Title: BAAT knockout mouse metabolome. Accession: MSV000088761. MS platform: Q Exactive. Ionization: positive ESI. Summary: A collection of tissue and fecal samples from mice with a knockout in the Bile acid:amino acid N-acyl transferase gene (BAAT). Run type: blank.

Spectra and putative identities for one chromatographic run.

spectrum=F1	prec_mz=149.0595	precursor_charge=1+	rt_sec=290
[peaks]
105.033, 100 (C7H5O+ loss of C2H4O)
149.060, 89 (C9H9O2+ precursor)
121.966, 16
88.076, 14
95.049, 11 (C6H7O+ loss of C3H2O)
71.073, 9
121.028, 8 (C7H5O2+ loss of C2H4)
65.039, 7 (C5H5+ loss of C4H4O2)
62.929, 5
73.064, 5
59.049, 4
55.971, 3
Call: Ion formula C9H9O2+; adduct and structure open. May be an in-source fragment.

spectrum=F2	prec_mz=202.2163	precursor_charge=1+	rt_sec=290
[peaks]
142.159, 100 (C9H20N+ loss of C3H8O)
202.216, 65 (C12H28NO+ precursor)
100.112, 23 (C6H14N+ loss of C6H14O)
86.096, 5 (C5H12N+ loss of C7H16O)
184.206, 4 (C12H26N+ loss of H2O)
58.065, 4 (C3H8N+ loss of C9H20O)
146.154, 4
57.070, 2
Call: Ion C12H28NO+, likely [M+H]+ of C12H27NO; structure open.
Candidates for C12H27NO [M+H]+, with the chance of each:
4-(dibutylamino)butan-2-ol, CCCCN(CCCC)CCC(C)O (in silico): 16%
something else: 84%

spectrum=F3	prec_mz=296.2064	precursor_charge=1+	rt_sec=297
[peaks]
87.044, 100 (C4H7O2+)
101.060, 83 (C5H9O2+ loss of C8H21NO4)
59.049, 14 (C3H7O+)
279.180, 9 (C13H27O6+ loss of NH3)
145.086, 3
51.006, 2
133.057, 2
167.150, 2
55.899, 2
Call: Ion C13H30NO6+, likely [M+NH4]+ of C13H26O6; structure open.
Candidates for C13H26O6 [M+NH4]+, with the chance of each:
CC(O)COC(C)COC(C)COC(C)COC=O (in silico): 9%
O=COCCCOCCCOCCCOCCCO (in silico): 3%
CC(COC(C)COC(C)COC(C)CO)OC=O (in silico): 3%
something else: 85%

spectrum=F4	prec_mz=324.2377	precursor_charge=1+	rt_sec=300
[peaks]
59.049, 100 (C3H7O+)
115.075, 43 (C6H11O2+)
117.091, 13 (C6H13O2+)
57.034, 13 (C3H5O+)
97.065, 8 (C6H9O+)
173.117, 6 (C9H17O3+ loss of C6H17NO3)
175.133, 6 (C9H19O3+ loss of C6H15NO3)
75.044, 5 (C3H7O2+)
251.836, 3
69.070, 3
60.961, 3
Call: Ion formula C15H34NO6+; adduct and structure open.

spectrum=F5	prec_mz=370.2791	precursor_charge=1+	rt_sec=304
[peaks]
59.049, 100 (C3H7O+)
103.075, 18 (C5H11O2+)
353.253, 14 (C17H37O7+ loss of NH3)
117.091, 11 (C6H13O2+)
161.117, 9 (C8H17O3+)
101.060, 4 (C5H9O2+)
57.034, 4 (C3H5O+)
219.159, 3
175.132, 3
214.973, 3
225.249, 3
53.002, 2
Call: Ion C17H40NO7+, likely [M+NH4]+ of C17H36O7; structure open. Likely class: Organooxygen compounds.
Candidates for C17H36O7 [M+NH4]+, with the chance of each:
CC(O)COC(C)COC(C)COC(C)COC(C)COCCO (in silico): 10%
CC(CO)OCC(C)OCC(C)OCC(C)OCC(C)OCCO (in silico): 3%
something else: 87%

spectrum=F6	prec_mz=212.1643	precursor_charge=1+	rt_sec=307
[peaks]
212.164, 100 (C12H22NO2+ precursor)
166.159, 47 (C11H20N+ loss of CH2O2)
69.070, 44 (C5H9+ loss of C7H13NO2)
195.122, 41
89.060, 37
149.132, 29 (C11H17+ loss of CH5NO2)
81.070, 29 (C6H9+ loss of C6H13NO2)
83.085, 26 (C6H11+ loss of C6H11NO2)
55.054, 25 (C4H7+ loss of C8H15NO2)
67.054, 22 (C5H7+ loss of C7H15NO2)
93.070, 22 (C7H9+ loss of C5H13NO2)
107.085, 19 (C8H11+ loss of C4H11NO2)
97.065, 17 (C6H9O+ loss of C6H13NO)
133.086, 17
57.070, 15 (C4H9+ loss of C8H13NO2)
79.054, 15 (C6H7+ loss of C6H15NO2)
184.169, 14 (C11H22NO+ loss of CO)
95.085, 12 (C7H11+ loss of C5H11NO2)
167.143, 12 (C11H19O+ loss of CH3NO)
111.080, 11 (C7H11O+ loss of C5H11NO)
72.081, 8 (C4H10N+ loss of C8H12O2)
109.101, 8 (C8H13+ loss of C4H9NO2)
Call: Ion formula C12H22NO2+; adduct and structure open.

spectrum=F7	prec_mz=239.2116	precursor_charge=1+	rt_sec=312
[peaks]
239.211, 100 (C14H27N2O+ precursor)
75.055, 36 (C2H7N2O+ loss of C12H20)
157.133, 22 (C8H17N2O+ loss of C6H10)
55.054, 6 (C4H7+ loss of C10H20N2O)
83.085, 6 (C6H11+ loss of C8H16N2O)
58.029, 2 (C2H4NO+ loss of C12H23N)
123.080, 2 (C8H11O+ loss of C6H16N2)
179.106, 1
105.070, 1
105.034, 1
137.096, 1
140.832, 1
Call: Ion C14H27N2O+, likely [M+H]+ of C14H26N2O; structure open.

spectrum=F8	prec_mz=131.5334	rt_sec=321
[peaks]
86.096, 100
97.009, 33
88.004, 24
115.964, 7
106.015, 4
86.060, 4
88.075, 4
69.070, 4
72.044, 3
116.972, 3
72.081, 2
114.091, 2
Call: Not annotated.

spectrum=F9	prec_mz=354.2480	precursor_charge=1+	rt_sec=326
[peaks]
87.044, 100 (C4H7O2+)
101.060, 84 (C5H9O2+)
59.049, 12 (C3H7O+)
337.219, 5
103.075, 3
159.101, 3
271.698, 3
197.791, 3
144.127, 3
122.073, 3
323.300, 3
117.977, 3
53.964, 2
Call: Ion C16H36NO7+, likely [M+NH4]+ of C16H32O7; structure open.

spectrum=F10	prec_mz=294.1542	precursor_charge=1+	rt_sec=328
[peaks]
157.049, 100 (C7H9O4+ loss of C5H15NO3)
203.091, 31 (C9H15O5+ loss of C3H9NO2)
133.049, 28 (C5H9O4+ loss of C7H15NO3)
129.018, 11 (C5H5O4+ loss of C7H19NO3)
105.018, 8 (C3H5O4+ loss of C9H19NO3)
139.002, 6
68.997, 4 (C3HO2+)
101.059, 3
157.013, 3
115.039, 2 (C5H7O3+ loss of C7H17NO4)
111.007, 2 (C5H3O3+ loss of C7H21NO4)
277.128, 2
Call: [M+NH4]+, C12H20O7, CCOC(=O)CC(O)(CC(=O)OCC)C(=O)OCC, Triethyl citrate [level 2]

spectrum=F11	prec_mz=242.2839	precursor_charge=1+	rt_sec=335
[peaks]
242.284, 100 (C16H36N+ precursor)
142.159, 31 (C9H20N+ loss of C7H16)
100.112, 10 (C6H14N+ loss of C10H22)
186.221, 8 (C12H28N+ loss of C4H8)
184.206, 6 (C12H26N+ loss of C4H10)
159.969, 4
130.159, 3 (C8H20N+ loss of C8H16)
58.065, 2 (C3H8N+ loss of C13H28)
57.070, 2 (C4H9+ (piece *CCCC))
131.974, 2
113.963, 2
141.958, 2
140.845, 1
155.192, 1
199.835, 1
207.138, 1
178.960, 1
224.172, 1
72.081, 1
69.988, 1
Call: C16H36N, seen as [M]+; assigned to Tetrabutylammonium, CCCC[N+](CCCC)(CCCC)CCCC.
Candidates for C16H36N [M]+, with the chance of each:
Tetrabutylammonium, CCCC[N+](CCCC)(CCCC)CCCC: 92%
something else: 8%

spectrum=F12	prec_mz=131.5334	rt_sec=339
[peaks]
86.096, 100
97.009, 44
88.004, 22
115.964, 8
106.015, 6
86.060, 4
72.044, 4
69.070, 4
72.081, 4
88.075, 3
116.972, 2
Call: Unknown.

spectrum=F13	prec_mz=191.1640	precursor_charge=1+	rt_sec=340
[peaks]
59.049, 100 (C3H7O+ loss of C7H16O2)
57.070, 20 (C4H9+ loss of C6H14O3)
105.963, 12
167.963, 4
Call: Ion C10H23O3+, likely [M+H]+ of C10H22O3; structure open.
Candidates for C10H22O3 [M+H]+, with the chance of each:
1-(1-butoxypropan-2-yloxy)propan-2-ol, CCCCOCC(C)OCC(C)O: 10%
3-(3-butoxypropoxy)propan-1-ol, CCCCOCCCOCCCO (in silico): 10%
2-(2-butoxypropoxy)propan-1-ol, CCCCOC(C)COC(C)CO: 3%
something else: 77%

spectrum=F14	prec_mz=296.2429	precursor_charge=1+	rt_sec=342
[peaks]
59.049, 100 (C3H7O+)
87.080, 51 (C5H11O+)
145.123, 27 (C8H17O2+ loss of C6H17NO3)
279.216, 18 (C14H31O5+ loss of NH3)
251.183, 5
Call: Ion formula C14H34NO5+; adduct and structure open.

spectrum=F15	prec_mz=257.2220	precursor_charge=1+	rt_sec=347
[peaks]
142.123, 100 (C8H16NO+ loss of C6H13NO)
159.149, 28 (C8H19N2O+ loss of C6H10O)
141.139, 27 (C8H17N2+ loss of C6H12O2)
257.222, 12 (C14H29N2O2+ precursor)
71.085, 7 (C5H11+ loss of C9H18N2O2)
99.080, 4
91.069, 3
Call: Ion C14H29N2O2+, likely [M+H]+ of C14H28N2O2; structure open.
Candidates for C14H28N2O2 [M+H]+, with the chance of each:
N-[2-(hexanoylamino)ethyl]hexanamide, CCCCCC(=O)NCCNC(=O)CCCCC: 36%
2-ethyl-N-[2-(2-ethylbutanoylamino)ethyl]butanamide, CCC(CC)C(=O)NCCNC(=O)C(CC)CC: 6%
something else: 58%

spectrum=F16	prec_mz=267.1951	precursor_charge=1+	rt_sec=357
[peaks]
249.184, 100 (C16H25O2+ loss of H2O)
133.101, 37 (C10H13+ loss of C6H14O3)
189.163, 32 (C14H21+ loss of C2H6O3)
69.070, 32 (C5H9+ loss of C11H18O3)
95.085, 30 (C7H11+ loss of C9H16O3)
107.085, 29 (C8H11+ loss of C8H16O3)
231.175, 29 (C16H23O+ loss of 2 H2O)
147.116, 27 (C11H15+ loss of C5H12O3)
267.195, 27 (C16H27O3+ precursor)
121.101, 24 (C9H13+ loss of C7H14O3)
163.147, 21 (C12H19+ loss of C4H8O3)
59.049, 19 (C3H7O+)
203.179, 19 (C15H23+ loss of CH2O2 + H2O)
119.085, 19 (C9H11+ loss of C7H16O3)
221.188, 19
213.164, 19 (C16H21+ loss of 3 H2O)
161.132, 15 (C12H17+ loss of C4H10O3)
98.984, 13
207.174, 12 (C14H23O+ loss of C2H4O2)
109.101, 12 (C8H13+ loss of C8H14O3)
81.070, 12 (C6H9+ loss of C10H18O3)
135.117, 11 (C10H15+ loss of C6H12O3)
Call: Ion C16H27O3+, likely [M+H]+ of C16H26O3; structure open.

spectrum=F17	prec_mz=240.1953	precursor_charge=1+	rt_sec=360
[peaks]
95.085, 100 (C7H11+ loss of C7H15NO2)
81.070, 59 (C6H9+ loss of C8H17NO2)
67.054, 35 (C5H7+ loss of C9H19NO2)
223.169, 32 (C14H23O2+ loss of NH3)
109.101, 25 (C8H13+ loss of C6H13NO2)
187.148, 23 (C14H19+ loss of 2 H2O + NH3)
240.196, 23 (C14H26NO2+ precursor)
121.101, 22 (C9H13+ loss of C5H13NO2)
93.070, 20 (C7H9+ loss of C7H17NO2)
79.054, 19 (C6H7+ loss of C8H19NO2)
107.086, 18 (C8H11+ loss of C6H15NO2)
55.055, 16 (C4H7+ loss of C10H19NO2)
83.085, 15 (C6H11+ loss of C8H15NO2)
57.034, 13 (C3H5O+ loss of C11H21NO)
177.163, 12 (C13H21+ loss of CH5NO2)
135.116, 10 (C10H15+ loss of C4H11NO2)
69.070, 10 (C5H9+ loss of C9H17NO2)
105.070, 7 (C8H9+ loss of C6H17NO2)
100.112, 7
123.080, 7 (C8H11O+ loss of C6H15NO)
57.070, 6 (C4H9+ loss of C10H17NO2)
205.159, 5 (C14H21O+ loss of H2O + NH3)
Call: Ion formula C14H26NO2+; adduct and structure open.

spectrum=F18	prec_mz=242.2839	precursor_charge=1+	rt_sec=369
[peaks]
242.284, 100 (C16H36N+ precursor)
71.086, 25 (C5H11+ loss of C11H25N)
57.070, 23 (C4H9+ loss of C12H27N)
159.969, 7
130.159, 6 (C8H20N+ loss of C8H16)
177.979, 4
131.974, 4
210.989, 3
Call: Ion formula C16H36N+; adduct and structure open.

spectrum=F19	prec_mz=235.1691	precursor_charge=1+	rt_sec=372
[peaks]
107.049, 100 (C7H7O+ loss of C8H16O)
235.169, 48 (C15H23O2+ precursor)
165.091, 23 (C10H13O2+ loss of C5H10)
71.049, 16 (C4H7O+ loss of C11H16O)
147.080, 12 (C10H11O+ loss of C5H12O)
159.117, 5 (C12H15+ loss of C3H8O2)
86.097, 4
91.069, 4
101.060, 4 (C5H9O2+ loss of C10H14)
217.160, 3
137.096, 2
173.132, 2
95.049, 2
Call: Ion formula C15H23O2+; adduct and structure open.

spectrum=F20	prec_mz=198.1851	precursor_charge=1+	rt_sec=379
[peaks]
116.107, 100 (C6H14NO+ loss of C6H10)
198.185, 68 (C12H24NO+ precursor)
55.054, 10 (C4H7+ loss of C8H17NO)
83.085, 10 (C6H11+ loss of C6H13NO)
74.060, 6 (C3H8NO+ loss of C9H16)
88.076, 5 (C4H10NO+ loss of C8H14)
71.086, 4 (C5H11+ loss of C7H13NO)
115.964, 3
Call: Ion C12H24NO+, likely [M+H]+ of C12H23NO; structure open.
Candidates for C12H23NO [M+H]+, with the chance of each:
N-cyclohexylhexanamide, CCCCCC(=O)NC1CCCCC1: 45%
something else: 55%

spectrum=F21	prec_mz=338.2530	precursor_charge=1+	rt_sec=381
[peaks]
171.138, 100 (C10H19O2+ loss of C6H17NO4)
57.070, 22 (C4H9+)
59.049, 14 (C3H7O+)
73.028, 4
117.091, 3
321.228, 3
57.034, 3
91.063, 3
245.808, 2
Call: Ion C16H36NO6+, likely [M+NH4]+ of C16H32O6; structure open.
Candidates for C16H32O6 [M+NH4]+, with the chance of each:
2-[2-[2-(2-hydroxyethoxy)ethoxy]ethoxy]ethyl octanoate, CCCCCCCC(=O)OCCOCCOCCOCCO: 7%
CCCCC(CC)C(=O)OCCOCCOCCOCCO: 7%
CCCC(CCC)C(=O)OCCOCCOCCOCCO (in silico): 3%
something else: 83%

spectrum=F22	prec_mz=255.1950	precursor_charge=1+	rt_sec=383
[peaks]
237.184, 100 (C15H25O2+ loss of H2O)
121.101, 49 (C9H13+ loss of C6H14O3)
95.085, 48 (C7H11+ loss of C8H16O3)
109.101, 48 (C8H13+ loss of C7H14O3)
88.021, 46
191.179, 43 (C14H23+ loss of CH2O2 + H2O)
69.070, 39 (C5H9+ loss of C10H18O3)
219.173, 35 (C15H23O+ loss of 2 H2O)
137.096, 35 (C9H13O+ loss of C6H14O2)
107.086, 35 (C8H11+ loss of C7H16O3)
81.070, 30 (C6H9+ loss of C9H18O3)
135.117, 27 (C10H15+ loss of C5H12O3)
161.132, 23 (C12H17+ loss of C3H10O3)
119.085, 23 (C9H11+ loss of C6H16O3)
83.085, 23 (C6H11+ loss of C9H16O3)
179.143, 22 (C12H19O+ loss of C3H8O2)
255.195, 20 (C15H27O3+ precursor)
159.117, 20 (C12H15+ loss of C3H12O3)
93.070, 18 (C7H9+ loss of C8H18O3)
123.080, 17 (C8H11O+ loss of C7H16O2)
111.080, 17 (C7H11O+ loss of C8H16O2)
201.163, 17 (C15H21+ loss of 3 H2O)
Call: Ion formula C15H27O3+; adduct and structure open.

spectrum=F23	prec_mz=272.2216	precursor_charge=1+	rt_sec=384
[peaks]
237.184, 100 (C15H25O2+ loss of H2O + NH3)
255.196, 77 (C15H27O3+ loss of NH3)
121.101, 37 (C9H13+ loss of C6H17NO3)
109.101, 33 (C8H13+ loss of C7H17NO3)
191.179, 31 (C14H23+ loss of CH7NO3)
95.085, 25 (C7H11+ loss of C8H19NO3)
161.132, 25 (C12H17+ loss of C3H13NO3)
81.070, 23 (C6H9+ loss of C9H21NO3)
219.174, 23 (C15H23O+ loss of 2 H2O + NH3)
107.085, 20 (C8H11+ loss of C7H19NO3)
201.163, 18 (C15H21+ loss of H9NO3)
69.070, 17 (C5H9+)
93.070, 17 (C7H9+ loss of C8H21NO3)
135.117, 14 (C10H15+ loss of C5H15NO3)
137.096, 14 (C9H13O+ loss of C6H17NO2)
105.070, 13 (C8H9+ loss of C7H21NO3)
83.086, 11 (C6H11+ loss of C9H19NO3)
111.080, 11 (C7H11O+ loss of C8H19NO2)
119.085, 10 (C9H11+ loss of C6H19NO3)
177.163, 10 (C13H21+ loss of C2H9NO3)
113.059, 10 (C6H9O2+ loss of C9H21NO)
151.111, 9
Call: Ion C15H30NO3+, likely [M+NH4]+ of C15H26O3; structure open.

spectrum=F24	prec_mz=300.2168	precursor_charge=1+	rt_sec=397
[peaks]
149.096, 100 (C10H13O+ loss of C6H17NO3)
121.065, 55 (C8H9O+ loss of C8H21NO3)
207.138, 13 (C13H19O2+ loss of C3H11NO2)
109.065, 13 (C7H9O+ loss of C9H21NO3)
91.054, 12 (C7H7+)
89.060, 10
59.049, 6 (C3H7O+)
107.049, 5 (C7H7O+ loss of C9H23NO3)
91.066, 5
55.918, 3
Call: Ion C16H30NO4+, likely [M+NH4]+ of C16H26O4; structure open.

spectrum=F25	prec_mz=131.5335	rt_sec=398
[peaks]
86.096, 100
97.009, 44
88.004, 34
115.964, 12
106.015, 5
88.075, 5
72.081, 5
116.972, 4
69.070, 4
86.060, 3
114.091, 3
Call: Unassigned.
